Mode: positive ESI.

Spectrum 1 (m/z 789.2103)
strong (>30%): 303.050 [C15H11O7+] 465.103 [C21H21O12+]
medium (5-30%): 304.054 466.108 627.156 [C27H31O17+ (loss of C6H10O5)]
weak (<5%): 628.165
Call: The ion is C33H41O22+. Class: Flavonoids. Retention time: 3.1 min.

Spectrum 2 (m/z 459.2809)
strong (>30%): 86.096 [C5H12N+] 171.149 [C9H19N2O+] 199.145 [C10H19N2O2+] 261.144 [C11H21N2O5+ (loss of C10H18N2O2)]
medium (5-30%): 72.081 [C4H10N+] 85.029 [C4H5O2+] 120.081 [C8H10N+] 141.018 [C6H5O4+] 148.061 [C5H10NO4+] 172.153 185.165 [C10H21N2O+] 197.127 213.158 457.161
Call: Likely formula C21H38N4O7 ([M+H]+, ion C21H39N4O7+). Class: Polypeptides. Retention time: 3.2 min.
Ranked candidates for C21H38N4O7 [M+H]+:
- CCC(C)C(NC(=O)C(NC(=O)C(N)C(C)C)C(C)C)C(=O)NC(CCC(=O)O)C(=O)O: 0.14
- CC(C)CC(NC(=O)C(NC(=O)C(N)C(C)C)C(C)C)C(=O)NC(CCC(=O)O)C(=O)O (in silico): 0.04
- not listed: 0.82

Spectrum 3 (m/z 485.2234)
strong (>30%): 141.018 [C6H5O4+] 145.049 [C6H9O4+]
medium (5-30%): 85.029 [C4H5O2+] 97.029 [C5H5O2+] 111.117 [C8H15+] 127.039 [C6H7O3+] 129.126 [C8H17O+] 142.022 147.138 [C8H19O2+] 159.029 [C6H7O5+] 163.060 [C6H11O5+] 191.082 307.129 325.138
Call: Likely formula C20H36O13 ([M+H]+, ion C20H37O13+). Class: Fatty Acyls. Retention time: 3.4 min.

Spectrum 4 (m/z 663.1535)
strong (>30%): 501.100 [C22H22NaO12+ (loss of C6H10O5)] 663.153 [precursor]
medium (5-30%): 185.042 [C6H10NaO5+] 338.041 339.048 [C16H12NaO7+] 502.104
weak (<5%): 317.065 [C16H13O7+] 503.106 622.029
Call: Isorhamnetin-3,7-di-O-glucoside, COc1cc(-c2oc3cc(OC4OC(CO)C(O)C(O)C4O)cc(O)c3c(=O)c2OC2OC(CO)C(O)C(O)C2O)ccc1O or a close isomer (C28H32O17, [M+Na]+). Class: Flavonoids. Retention time: 3.7 min.
Ranked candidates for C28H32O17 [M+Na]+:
- Isorhamnetin-3,7-di-O-glucoside, COc1cc(-c2oc3cc(OC4OC(CO)C(O)C(O)C4O)cc(O)c3c(=O)c2OC2OC(CO)C(O)C(O)C2O)ccc1O: 0.11
- COc1ccc(-c2cc(=O)c3c(O)c(OC4OC(CO)C(O)C(O)C4O)c(O)c(OC4OC(CO)C(O)C(O)C4O)c3o2)cc1: 0.05
- COc1cc(-c2oc3cc(O)cc(O)c3c(=O)c2OC2OC(CO)C(O)C(O)C2O)ccc1OC1OC(CO)C(O)C(O)C1O: 0.04
- not listed: 0.80

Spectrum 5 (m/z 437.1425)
strong (>30%): 351.142 [C16H24NaO7+ (loss of C3H2O3)] 393.151 [C18H26NaO8+ (loss of CO2)] 394.156 437.143 [precursor]
medium (5-30%): 114.067 135.118 185.039 189.088 227.056 [C10H11O6+] 271.044 [C11H11O8+ (loss of C8H15NaO2)] 273.077 274.082 289.055 [C11H13O9+ (loss of C8H13NaO)] 352.149 [C16H25NaO7+•]
Call: Likely formula C19H26O10 ([M+Na]+, ion C19H26NaO10+). Retention time: 3.8 min.

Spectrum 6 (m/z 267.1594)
strong (>30%): 105.069 [C8H9+ (loss of C7H14O4)] 133.101 [C10H13+ (loss of C5H10O4)]
medium (5-30%): 98.975 118.077 119.085 [C9H11+ (loss of C6H12O4)] 131.085 [C10H11+ (loss of C5H12O4)] 134.103 157.100 [C12H13+ (loss of C3H10O4)] 185.133 [C14H17+ (loss of CH6O4)]
weak (<5%): 106.074 117.071 142.076 145.103 147.985
Call: The ion is C15H23O4+. Retention time: 3.8 min.
Ranked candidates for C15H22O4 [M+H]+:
- Artemin, C=C1CCC(O)C2(C)CCC3C(C)C(=O)OC3C12O: 0.08
- C=C1CCC(O)C2(C)CC(O)C3C(C)C(=O)OC3C12: 0.03
- not listed: 0.89

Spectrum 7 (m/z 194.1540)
strong (>30%): 105.070 [C8H9+ (loss of C4H11NO)] 133.101 [C10H13+ (loss of C2H7NO)]
medium (5-30%): 91.054 [C7H7+ (loss of C5H13NO)] 106.073 117.070 [C9H9+ (loss of C3H11NO)] 118.077 [C9H10+•] 131.085 [C10H11+ (loss of C2H9NO)] 134.104
weak (<5%): 103.054 115.054
Call: The ion is C12H20NO+. Class: Prenol lipids. Retention time: 3.9 min.

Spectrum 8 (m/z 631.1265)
strong (>30%): 271.060 [C15H11O5+] 455.095 [C21H20NaO10+ (loss of C6H8O6)]
medium (5-30%): 272.063 293.043 [C15H10NaO5+] 345.029 [C9H13O14+] 363.039 [C7H16NaO15+] 456.099
weak (<5%): 185.043 219.017 289.023 309.005 327.018 457.101 471.059
Call: Likely formula C27H28O16 ([M+Na]+, ion C27H28NaO16+). Retention time: 3.9 min.

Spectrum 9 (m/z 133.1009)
strong (>30%): 91.055 [C7H7+ (loss of C3H6)] 105.069 [C8H9+ (loss of C2H4)] 115.054 117.070 [C9H9+ (loss of CH4)]
medium (5-30%): 77.037 79.054 [C6H7+ (loss of C4H6)] 103.055 [C8H7+ (loss of C2H6)] 116.059 118.075
weak (<5%): 92.061 131.086
Call: The ion is C10H13+. Class: Benzene and substituted derivatives. May be an in-source fragment of scan 6. Retention time: 3.9 min.

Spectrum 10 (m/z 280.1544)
strong (>30%): 105.069 [C8H9+ (loss of C7H13NO4)] 133.102 [C10H13+ (loss of C5H9NO4)]
medium (5-30%): 118.077 130.066 [C9H8N+ (loss of C6H14O4)] 131.087 134.106 144.072 159.044 174.031 187.064 191.084
weak (<5%): 129.075 131.070
Call: The ion is C15H22NO4+. Retention time: 4.0 min.

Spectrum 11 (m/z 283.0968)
strong (>30%): 107.050 [C7H7O+ (loss of C10H8O3)] 117.071 [C9H9+ (loss of C8H6O4)] 145.065 [C10H9O+ (loss of C7H6O3)] 155.061 191.086 [C15H11+ (loss of C2H4O4)] 219.080 [C16H11O+ (loss of CH2O2 + H2O)] 237.090 [C16H13O2+ (loss of CH2O2)] 247.076 [C17H11O2+ (loss of 2 H2O)] 265.087 [C17H13O3+ (loss of H2O)]
medium (5-30%): 159.045 [C10H7O2+ (loss of C7H8O2)] 171.047 194.072 209.097 [C15H13O+ (loss of C2H2O3)] 218.072 [C16H10O+•]
Call: Likely formula C17H14O4 ([M+H]+, ion C17H15O4+). Retention time: 4.1 min.
Ranked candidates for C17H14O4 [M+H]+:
- O=C(O)C(C=Cc1ccc(O)cc1)=Cc1ccc(O)cc1: 0.08
- O=C(O)C=Cc1ccc(O)c(C=Cc2ccc(O)cc2)c1: 0.04
- not listed: 0.88

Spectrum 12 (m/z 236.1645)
strong (>30%): 105.069 [C8H9+ (loss of C6H13NO2)] 133.102 [C10H13+ (loss of C4H9NO2)]
medium (5-30%): 91.054 [C7H7+ (loss of C7H15NO2)] 98.975 116.053 134.105
weak (<5%): 93.069 99.027 104.983 118.079 119.083 131.000 145.162
Call: The ion is C14H22NO2+. Retention time: 4.1 min.

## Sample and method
Source given for the study: food metagenome
MS platform: maXis
Material: food and beverage
Extract: ethanol
Method: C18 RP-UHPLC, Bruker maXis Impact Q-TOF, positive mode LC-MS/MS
Project: Global Foodomics dataset 3500
